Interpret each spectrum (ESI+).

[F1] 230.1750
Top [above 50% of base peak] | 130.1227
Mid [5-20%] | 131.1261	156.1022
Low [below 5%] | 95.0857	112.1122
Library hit: Icaridin; C12H23NO3; [M+H]+; CCC(C)OC(=O)N1CCCCC1CCO. Belongs to Piperidines. RT = 7.8 min.
Annotated peaks: m/z 95.0857 C7H11+; m/z 112.1122 C7H14N+; m/z 130.1227 C7H16NO+ from *N1CCCCC1CCO; m/z 156.1022 C8H14NO2+ from *C(=O)N1CCCCC1CCO

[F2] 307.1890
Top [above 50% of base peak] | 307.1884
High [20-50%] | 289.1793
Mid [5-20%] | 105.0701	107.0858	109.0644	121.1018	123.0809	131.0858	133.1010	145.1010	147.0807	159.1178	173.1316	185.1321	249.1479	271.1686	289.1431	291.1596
Best ion formula, uncertain: C18H27O4+. Estimated probability 0.77. RT = 7.8 min.
Annotated peaks: m/z 105.0701 C8H9+; m/z 107.0858 C8H11+; m/z 109.0644 C7H9O+; m/z 121.1018 C9H13+; m/z 123.0809 C8H11O+; m/z 131.0858 C10H11+; m/z 133.1010 C10H13+; m/z 145.1010 C11H13+; m/z 147.0807 C10H11O+; m/z 159.1178 C12H15+; m/z 173.1316 C13H17+; m/z 185.1321 C14H17+; m/z 249.1479 C15H21O3+; m/z 271.1686 C18H23O2+; m/z 289.1793 C18H25O3+; m/z 291.1596 C17H23O4+; m/z 307.1884 precursor

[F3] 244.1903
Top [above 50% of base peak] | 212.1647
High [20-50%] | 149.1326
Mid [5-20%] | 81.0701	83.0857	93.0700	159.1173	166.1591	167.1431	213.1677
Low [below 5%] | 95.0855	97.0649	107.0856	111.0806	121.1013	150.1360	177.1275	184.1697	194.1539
Likely formula C13H25NO3 ([M+H]+, ion C13H26NO3+). Likely class: Fatty Acyls. Estimated probability 0.99. RT = 8.3 min.
Annotated peaks: m/z 81.0701 C6H9+; m/z 83.0857 C6H11+; m/z 93.0700 C7H9+; m/z 97.0649 C6H9O+; m/z 107.0856 C8H11+; m/z 111.0806 C7H11O+; m/z 121.1013 C9H13+; m/z 149.1326 C11H17+; m/z 159.1173 C12H15+; m/z 166.1591 C11H20N+; m/z 167.1431 C11H19O+; m/z 194.1539 C12H20NO+; m/z 212.1647 C12H22NO2+

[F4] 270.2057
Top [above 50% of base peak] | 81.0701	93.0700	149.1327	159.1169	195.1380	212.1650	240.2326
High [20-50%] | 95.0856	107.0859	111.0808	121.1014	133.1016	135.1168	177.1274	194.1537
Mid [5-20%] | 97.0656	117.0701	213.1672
The ion is C15H28NO3+. Estimated probability 0.99. RT = 8.4 min.
Annotated peaks: m/z 81.0701 C6H9+; m/z 93.0700 C7H9+; m/z 95.0856 C7H11+; m/z 97.0656 C6H9O+; m/z 107.0859 C8H11+; m/z 111.0808 C7H11O+; m/z 117.0701 C9H9+; m/z 121.1014 C9H13+; m/z 133.1016 C10H13+; m/z 135.1168 C10H15+; m/z 149.1327 C11H17+; m/z 159.1169 C12H15+; m/z 177.1274 C12H17O+; m/z 194.1537 C12H20NO+; m/z 195.1380 C12H19O2+; m/z 212.1650 C12H22NO2+

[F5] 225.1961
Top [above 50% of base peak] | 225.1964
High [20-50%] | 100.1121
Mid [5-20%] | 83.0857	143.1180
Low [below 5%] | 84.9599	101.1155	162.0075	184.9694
[M+H]+ of C13H24N2O: Dicyclohexylurea, O=C(NC1CCCCC1)NC1CCCCC1. Likely class: Organic carbonic acids and derivatives. Estimated probability 0.96. RT = 8.4 min.
Ranked candidates for C13H24N2O [M+H]+: Dicyclohexylurea, O=C(NC1CCCCC1)NC1CCCCC1, p=96%; something else, p=4%
Annotated peaks: m/z 83.0857 C6H11+ from *C1CCCCC1; m/z 100.1121 C6H14N+ from *NC1CCCCC1; m/z 143.1180 C7H15N2O+ from *NC(=O)NC1CCCCC1; m/z 225.1964 precursor

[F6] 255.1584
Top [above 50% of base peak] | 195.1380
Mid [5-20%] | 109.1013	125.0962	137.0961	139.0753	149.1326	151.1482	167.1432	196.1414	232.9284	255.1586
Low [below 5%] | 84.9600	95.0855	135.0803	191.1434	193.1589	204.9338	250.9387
The ion is C14H23O4+. Estimated probability 0.99. RT = 8.5 min.
Annotated peaks: m/z 95.0855 C7H11+; m/z 109.1013 C8H13+; m/z 125.0962 C8H13O+; m/z 135.0803 C9H11O+; m/z 137.0961 C9H13O+; m/z 139.0753 C8H11O2+; m/z 149.1326 C11H17+; m/z 151.1482 C11H19+; m/z 167.1432 C11H19O+; m/z 195.1380 C12H19O2+; m/z 255.1586 precursor

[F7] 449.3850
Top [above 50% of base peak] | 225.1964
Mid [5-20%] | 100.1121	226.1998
The ion is C26H49N4O2+. Likely class: Organic carbonic acids and derivatives. Estimated probability 1.00. RT = 8.5 min.
Annotated peaks: m/z 100.1121 C6H14N+; m/z 225.1964 C13H25N2O+

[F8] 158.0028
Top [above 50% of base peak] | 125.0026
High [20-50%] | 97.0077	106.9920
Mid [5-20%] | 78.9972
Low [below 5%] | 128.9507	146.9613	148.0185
Unassigned. RT = 8.7 min

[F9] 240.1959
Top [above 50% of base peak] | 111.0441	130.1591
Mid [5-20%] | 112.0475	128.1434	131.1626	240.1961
Likely formula C14H25NO2 ([M+H]+, ion C14H26NO2+). Estimated probability 0.92. RT = 8.7 min.
Ranked candidates for C14H25NO2 [M+H]+: [5-[(octylamino)methyl]furan-2-yl]methanol, CCCCCCCCNCc1ccc(CO)o1, p=45%; [5-[(dibutylamino)methyl]furan-2-yl]methanol, CCCCN(CCCC)Cc1ccc(CO)o1, p=24%; [5-[[bis(2-methylpropyl)amino]methyl]furan-2-yl]methanol, CC(C)CN(Cc1ccc(CO)o1)CC(C)C, p=4%; something else, p=27%
Annotated peaks: m/z 111.0441 C6H7O2+; m/z 128.1434 C8H18N+; m/z 130.1591 C8H20N+; m/z 240.1961 precursor

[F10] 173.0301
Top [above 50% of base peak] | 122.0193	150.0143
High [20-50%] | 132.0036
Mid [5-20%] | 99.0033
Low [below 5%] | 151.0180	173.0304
No annotation. RT = 8.8 min

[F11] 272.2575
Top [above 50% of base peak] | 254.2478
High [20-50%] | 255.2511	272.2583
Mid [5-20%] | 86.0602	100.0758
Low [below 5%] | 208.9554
Likely formula C16H33NO2 ([M+H]+, ion C16H34NO2+). Estimated probability 0.81. RT = 8.9 min.
Ranked candidates for C16H33NO2 [M+H]+: CCCCCCCCCCCCN1CCOC(O)C1 (in silico), p=11%; something else, p=89%
Annotated peaks: m/z 86.0602 C4H8NO+; m/z 100.0758 C5H10NO+; m/z 254.2478 C16H32NO+; m/z 272.2583 precursor

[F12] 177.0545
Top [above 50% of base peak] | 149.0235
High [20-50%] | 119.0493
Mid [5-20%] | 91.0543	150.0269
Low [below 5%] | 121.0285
The ion is C10H9O3+. Possibly formed in the source. Estimated probability 0.96. RT = 9.0 min.
Annotated peaks: m/z 91.0543 C7H7+; m/z 119.0493 C8H7O+; m/z 121.0285 C7H5O2+; m/z 149.0235 C8H5O3+

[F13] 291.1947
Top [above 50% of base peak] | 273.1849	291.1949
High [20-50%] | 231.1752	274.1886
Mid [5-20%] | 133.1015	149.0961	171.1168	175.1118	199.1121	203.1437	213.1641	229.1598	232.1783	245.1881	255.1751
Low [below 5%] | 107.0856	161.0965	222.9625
Likely formula C18H26O3 ([M+H]+, ion C18H27O3+). Estimated probability 0.92. RT = 9.1 min.
Annotated peaks: m/z 107.0856 C8H11+; m/z 133.1015 C10H13+; m/z 149.0961 C10H13O+; m/z 161.0965 C11H13O+; m/z 171.1168 C13H15+; m/z 175.1118 C12H15O+; m/z 203.1437 C14H19O+; m/z 213.1641 C16H21+; m/z 229.1598 C16H21O+; m/z 231.1752 C16H23O+; m/z 255.1751 C18H23O+; m/z 273.1849 C18H25O2+; m/z 291.1949 precursor

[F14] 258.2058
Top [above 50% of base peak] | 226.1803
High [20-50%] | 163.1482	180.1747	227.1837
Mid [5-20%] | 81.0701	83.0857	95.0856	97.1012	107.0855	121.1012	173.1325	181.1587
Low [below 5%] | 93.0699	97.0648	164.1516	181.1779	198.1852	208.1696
Likely formula C14H27NO3 ([M+H]+, ion C14H28NO3+). Likely class: Fatty Acyls. Estimated probability 0.99. RT = 9.1 min.
Ranked candidates for C14H27NO3 [M+H]+: COC(=O)CCCCCCCCCCCC(N)=O (in silico), p=9%; 14-amino-14-oxotetradecanoic acid, NC(=O)CCCCCCCCCCCCC(=O)O (in silico), p=3%; something else, p=88%
Annotated peaks: m/z 81.0701 C6H9+; m/z 83.0857 C6H11+; m/z 93.0699 C7H9+; m/z 95.0856 C7H11+; m/z 97.1012 C7H13+; m/z 107.0855 C8H11+; m/z 121.1012 C9H13+; m/z 163.1482 C12H19+; m/z 173.1325 C13H17+; m/z 180.1747 C12H22N+; m/z 181.1587 C12H21O+; m/z 198.1852 C12H24NO+; m/z 208.1696 C13H22NO+; m/z 226.1803 C13H24NO2+

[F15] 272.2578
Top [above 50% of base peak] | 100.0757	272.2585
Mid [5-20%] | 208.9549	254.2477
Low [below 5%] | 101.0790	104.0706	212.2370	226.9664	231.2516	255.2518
Likely formula C16H33NO2 ([M+H]+, ion C16H34NO2+). Estimated probability 0.93. RT = 9.3 min.
Ranked candidates for C16H33NO2 [M+H]+: 4-dodecyl-4-oxidomorpholin-4-ium, CCCCCCCCCCCC[N+]1([O-])CCOCC1, p=23%; something else, p=77%
Annotated peaks: m/z 100.0757 C5H10NO+; m/z 104.0706 C4H10NO2+; m/z 212.2370 C14H30N+; m/z 254.2477 C16H32NO+; m/z 272.2585 precursor

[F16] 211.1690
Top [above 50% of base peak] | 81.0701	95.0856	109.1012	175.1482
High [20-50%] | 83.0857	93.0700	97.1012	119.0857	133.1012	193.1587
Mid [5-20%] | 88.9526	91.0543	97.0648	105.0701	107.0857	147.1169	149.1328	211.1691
The ion is C13H23O2+. Estimated probability 1.00. RT = 9.4 min.
Annotated peaks: m/z 81.0701 C6H9+; m/z 83.0857 C6H11+; m/z 91.0543 C7H7+; m/z 93.0700 C7H9+; m/z 95.0856 C7H11+; m/z 97.0648 C6H9O+; m/z 97.1012 C7H13+; m/z 105.0701 C8H9+; m/z 107.0857 C8H11+; m/z 109.1012 C8H13+; m/z 133.1012 C10H13+; m/z 147.1169 C11H15+; m/z 149.1328 C11H17+; m/z 175.1482 C13H19+; m/z 193.1587 C13H21O+; m/z 211.1691 precursor

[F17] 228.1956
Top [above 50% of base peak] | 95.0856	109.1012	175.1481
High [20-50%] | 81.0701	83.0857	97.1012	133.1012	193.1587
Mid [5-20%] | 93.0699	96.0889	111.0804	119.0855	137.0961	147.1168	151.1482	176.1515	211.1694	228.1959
The ion is C13H26NO2+. Likely class: Fatty Acyls. Estimated probability 1.00. RT = 9.4 min.
Annotated peaks: m/z 81.0701 C6H9+; m/z 83.0857 C6H11+; m/z 93.0699 C7H9+; m/z 95.0856 C7H11+; m/z 97.1012 C7H13+; m/z 109.1012 C8H13+; m/z 111.0804 C7H11O+; m/z 119.0855 C9H11+; m/z 133.1012 C10H13+; m/z 147.1168 C11H15+; m/z 151.1482 C11H19+; m/z 175.1481 C13H19+; m/z 193.1587 C13H21O+; m/z 211.1694 C13H23O2+; m/z 228.1959 precursor

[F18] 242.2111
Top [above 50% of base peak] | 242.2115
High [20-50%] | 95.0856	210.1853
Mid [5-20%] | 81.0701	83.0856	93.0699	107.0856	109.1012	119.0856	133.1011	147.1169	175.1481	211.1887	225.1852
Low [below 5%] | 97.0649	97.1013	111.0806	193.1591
The ion is C14H28NO2+. Estimated probability 1.00. RT = 9.4 min.
Annotated peaks: m/z 81.0701 C6H9+; m/z 83.0856 C6H11+; m/z 93.0699 C7H9+; m/z 95.0856 C7H11+; m/z 97.0649 C6H9O+; m/z 97.1013 C7H13+; m/z 107.0856 C8H11+; m/z 109.1012 C8H13+; m/z 111.0806 C7H11O+; m/z 119.0856 C9H11+; m/z 133.1011 C10H13+; m/z 147.1169 C11H15+; m/z 175.1481 C13H19+; m/z 193.1591 C13H21O+; m/z 210.1853 C13H24NO+; m/z 225.1852 C14H25O2+; m/z 242.2115 precursor

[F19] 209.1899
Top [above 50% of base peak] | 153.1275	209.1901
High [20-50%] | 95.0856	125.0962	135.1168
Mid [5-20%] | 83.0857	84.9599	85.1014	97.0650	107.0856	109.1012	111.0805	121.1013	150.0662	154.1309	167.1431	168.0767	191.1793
The ion is C14H25O+. Estimated probability 1.00. RT = 9.4 min.
Ranked candidates for C14H26O2 [M+H-H2O]+: 2,4,7,9-Tetramethyl-5-decyne-4,7-diol, CC(C)CC(C)(O)C#CC(C)(O)CC(C)C, p=30%; something else, p=70%
Annotated peaks: m/z 83.0857 C6H11+; m/z 85.1014 C6H13+; m/z 95.0856 C7H11+; m/z 97.0650 C6H9O+; m/z 107.0856 C8H11+; m/z 109.1012 C8H13+; m/z 111.0805 C7H11O+; m/z 121.1013 C9H13+; m/z 125.0962 C8H13O+; m/z 135.1168 C10H15+; m/z 153.1275 C10H17O+; m/z 167.1431 C11H19O+; m/z 191.1793 C14H23+; m/z 209.1901 precursor

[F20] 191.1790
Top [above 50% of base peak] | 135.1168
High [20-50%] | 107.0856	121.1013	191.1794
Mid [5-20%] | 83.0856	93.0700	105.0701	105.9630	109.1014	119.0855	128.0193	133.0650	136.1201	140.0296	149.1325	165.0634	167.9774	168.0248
The ion is C14H23+. Estimated probability 1.00. RT = 9.4 min.
Ranked candidates for C14H24O [M+H-H2O]+: CC(C)=CC1(O)C2(C)CCC(C2)C1(C)C, p=8%; 2-methyl-4-(2,6,6-trimethylcyclohexen-1-yl)but-3-en-2-ol, CC1=C(C=CC(C)(C)O)C(C)(C)CCC1, p=4%; 1,2,3,3,5,6-hexamethylbicyclo[2.2.2]oct-5-en-2-ol, CC1=C(C)C2(C)CCC1C(C)(C)C2(C)O, p=3%; something else, p=85%
Annotated peaks: m/z 83.0856 C6H11+; m/z 93.0700 C7H9+; m/z 105.0701 C8H9+; m/z 107.0856 C8H11+; m/z 109.1014 C8H13+; m/z 119.0855 C9H11+; m/z 121.1013 C9H13+; m/z 135.1168 C10H15+; m/z 149.1325 C11H17+; m/z 191.1794 precursor

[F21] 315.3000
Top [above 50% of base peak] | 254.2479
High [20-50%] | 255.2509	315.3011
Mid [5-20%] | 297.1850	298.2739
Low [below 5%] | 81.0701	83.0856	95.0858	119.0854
Likely formula C18H38N2O2 ([M+H]+, ion C18H39N2O2+). Estimated probability 0.97. RT = 9.4 min.
Ranked candidates for C18H38N2O2 [M+H]+: N-[2-(2-hydroxyethylamino)ethyl]tetradecanamide, CCCCCCCCCCCCCC(=O)NCCNCCO, p=30%; N-(2-aminoethyl)-N-(2-hydroxyethyl)tetradecanamide, CCCCCCCCCCCCCC(=O)N(CCN)CCO, p=7%; something else, p=63%
Annotated peaks: m/z 81.0701 C6H9+; m/z 95.0858 C7H11+; m/z 119.0854 C9H11+; m/z 254.2479 C16H32NO+; m/z 298.2739 C18H36NO2+; m/z 315.3011 precursor

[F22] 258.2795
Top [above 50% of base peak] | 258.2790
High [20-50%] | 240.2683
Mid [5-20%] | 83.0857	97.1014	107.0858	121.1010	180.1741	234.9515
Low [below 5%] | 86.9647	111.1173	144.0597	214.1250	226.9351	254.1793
Likely formula C16H35NO ([M+H]+, ion C16H36NO+). Estimated probability 0.94. RT = 9.5 min.
Ranked candidates for C16H35NO [M+H]+: 1-aminohexadecan-2-ol, CCCCCCCCCCCCCCC(O)CN, p=30%; something else, p=70%
Annotated peaks: m/z 83.0857 C6H11+; m/z 97.1014 C7H13+; m/z 111.1173 C8H15+; m/z 240.2683 C16H34N+; m/z 258.2790 precursor

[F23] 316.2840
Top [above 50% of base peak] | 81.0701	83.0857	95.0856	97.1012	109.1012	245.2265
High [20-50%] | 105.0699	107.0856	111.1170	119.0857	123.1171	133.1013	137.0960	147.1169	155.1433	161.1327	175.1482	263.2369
The ion is C18H38NO3+. Estimated probability 1.00. RT = 9.5 min.
Annotated peaks: m/z 81.0701 C6H9+; m/z 83.0857 C6H11+; m/z 95.0856 C7H11+; m/z 97.1012 C7H13+; m/z 105.0699 C8H9+; m/z 107.0856 C8H11+; m/z 109.1012 C8H13+; m/z 111.1170 C8H15+; m/z 119.0857 C9H11+; m/z 123.1171 C9H15+; m/z 133.1013 C10H13+; m/z 137.0960 C9H13O+; m/z 147.1169 C11H15+; m/z 155.1433 C10H19O+; m/z 161.1327 C12H17+; m/z 245.2265 C18H29+; m/z 263.2369 C18H31O+

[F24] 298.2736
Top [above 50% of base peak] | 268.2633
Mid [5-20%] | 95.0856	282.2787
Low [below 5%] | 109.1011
The ion is C18H36NO2+. Estimated probability 0.99. RT = 9.5 min.
Annotated peaks: m/z 95.0856 C7H11+; m/z 268.2633 C17H34NO+

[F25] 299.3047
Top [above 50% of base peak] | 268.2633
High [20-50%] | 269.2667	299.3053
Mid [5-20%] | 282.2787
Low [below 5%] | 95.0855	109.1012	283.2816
Likely formula C18H38N2O ([M+H]+, ion C18H39N2O+). Estimated probability 0.99. RT = 9.6 min.
Ranked candidates for C18H38N2O [M+H]+: N-[3-(methylamino)propyl]tetradecanamide, CCCCCCCCCCCCCC(=O)NCCCNC, p=50%; something else, p=50%
Annotated peaks: m/z 95.0855 C7H11+; m/z 109.1012 C8H13+; m/z 268.2633 C17H34NO+; m/z 282.2787 C18H36NO+; m/z 299.3053 precursor

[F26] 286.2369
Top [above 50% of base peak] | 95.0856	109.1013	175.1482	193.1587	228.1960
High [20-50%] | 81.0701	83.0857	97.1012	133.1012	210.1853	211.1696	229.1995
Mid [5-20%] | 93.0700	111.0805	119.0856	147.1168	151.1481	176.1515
The ion is C16H32NO3+. Estimated probability 0.99. RT = 9.6 min.
Annotated peaks: m/z 81.0701 C6H9+; m/z 83.0857 C6H11+; m/z 93.0700 C7H9+; m/z 95.0856 C7H11+; m/z 97.1012 C7H13+; m/z 109.1013 C8H13+; m/z 111.0805 C7H11O+; m/z 119.0856 C9H11+; m/z 133.1012 C10H13+; m/z 147.1168 C11H15+; m/z 151.1481 C11H19+; m/z 175.1482 C13H19+; m/z 193.1587 C13H21O+; m/z 210.1853 C13H24NO+; m/z 211.1696 C13H23O2+; m/z 228.1960 C13H26NO2+

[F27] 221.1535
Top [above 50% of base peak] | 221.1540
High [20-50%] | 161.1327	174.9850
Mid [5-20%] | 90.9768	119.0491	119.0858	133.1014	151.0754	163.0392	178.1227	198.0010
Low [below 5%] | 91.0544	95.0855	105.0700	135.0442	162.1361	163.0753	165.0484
The ion is C14H21O2+. Estimated probability 0.96. RT = 9.6 min.
Annotated peaks: m/z 91.0544 C7H7+; m/z 95.0855 C7H11+; m/z 105.0700 C8H9+; m/z 119.0491 C8H7O+; m/z 119.0858 C9H11+; m/z 133.1014 C10H13+; m/z 135.0442 C8H7O2+; m/z 151.0754 C9H11O2+; m/z 161.1327 C12H17+; m/z 163.0753 C10H11O2+; m/z 221.1540 precursor

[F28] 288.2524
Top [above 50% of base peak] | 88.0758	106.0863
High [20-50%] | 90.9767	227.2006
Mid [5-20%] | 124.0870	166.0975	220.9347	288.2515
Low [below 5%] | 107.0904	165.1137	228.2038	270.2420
[M+H]+ of C16H33NO3: Lauryl diethanolamide, CCCCCCCCCCCC(=O)N(CCO)CCO, or an isomer much like it. Likely class: Fatty Acyls. Estimated probability 0.96. RT = 9.7 min.
Ranked candidates for C16H33NO3 [M+H]+: Lauryl diethanolamide, CCCCCCCCCCCC(=O)N(CCO)CCO, p=15%; something else, p=85%
Annotated peaks: m/z 88.0758 C4H10NO+; m/z 106.0863 C4H12NO2+; m/z 227.2006 C14H27O2+; m/z 270.2420 C16H32NO2+; m/z 288.2515 precursor

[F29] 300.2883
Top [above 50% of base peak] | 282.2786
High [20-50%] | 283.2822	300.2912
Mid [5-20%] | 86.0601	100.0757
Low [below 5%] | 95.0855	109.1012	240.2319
[M+H]+ of C18H37NO2. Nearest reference: SPB 18:1;O2; the fit is partial. Compound class: sphingoid base. RT = 9.7 min.
Annotated peaks: m/z 86.0601 C4H8NO+; m/z 95.0855 C7H11+; m/z 109.1012 C8H13+; m/z 282.2786 C18H36NO+; m/z 300.2912 precursor

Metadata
Source given for the study: environmental samples
Mass spectrometer: Q Exactive
Study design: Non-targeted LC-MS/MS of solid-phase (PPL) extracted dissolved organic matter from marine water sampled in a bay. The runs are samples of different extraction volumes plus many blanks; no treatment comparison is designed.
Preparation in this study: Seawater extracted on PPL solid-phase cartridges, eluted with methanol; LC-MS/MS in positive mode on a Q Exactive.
Method: positive mode
Material: seawater dissolved organic matter
Extract: PPL solid-phase extraction
Study: Marine DOM Hawaii K-Bay Survey
Repository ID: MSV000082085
